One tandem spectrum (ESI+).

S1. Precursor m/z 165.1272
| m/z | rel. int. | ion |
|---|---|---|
| 165.1273 | 999 | C11H17O+ precursor |
| 147.1168 | 508 | C11H15+ loss of H2O |
| 81.0700 | 438 | C6H9+ loss of C5H8O |
| 142.9669 | 315 |  |
| 67.0545 | 290 | C5H7+ loss of C6H10O |
| 95.0855 | 238 | C7H11+ loss of C4H6O |
| 121.1014 | 237 | C9H13+ loss of C2H4O |
| 119.0855 | 200 | C9H11+ loss of C2H6O |
| 109.1012 | 186 | C8H13+ loss of C3H4O |
| 105.0699 | 156 | C8H9+ loss of C3H8O |
| 115.9642 | 116 |  |
| 91.0542 | 112 | C7H7+ loss of C4H10O |
| 79.0545 | 102 | C6H7+ loss of C5H10O |
| 107.0853 | 74 | C8H11+ loss of C3H6O |
| 93.0699 | 71 | C7H9+ loss of C4H8O |
| 137.0961 | 61 | C9H13O+ loss of C2H4 |
| 148.0871 | 58 |  |
| 123.1166 | 56 | C9H15+ loss of C2H2O |
| 124.0865 | 55 |  |
| 113.9637 | 32 |  |
| 109.0649 | 26 | C7H9O+ loss of C4H8 |
| 97.0646 | 24 | C6H9O+ loss of C5H8 |
-> Composition C11H17O+; not identified further. (p = 1.00). RT = 374 s

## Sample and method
Source: Mus musculus
MS platform: Q Exactive
Preparation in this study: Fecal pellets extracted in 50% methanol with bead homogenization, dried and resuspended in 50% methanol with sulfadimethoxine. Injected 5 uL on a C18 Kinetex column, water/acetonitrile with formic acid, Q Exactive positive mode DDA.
Run details: strain: C57BL/6N; social defeat: SD; time: day 62; method: C18 reverse phase, positive mode, Q Exactive; setting: normal light:dark cycle; treatment: heat-killed Mycobacterium vaccae immunization (vs vehicle); material: feces; latitude and longitude as deposited: 40.10 N, 107.25 W
Dataset: ONR Primary - Stool
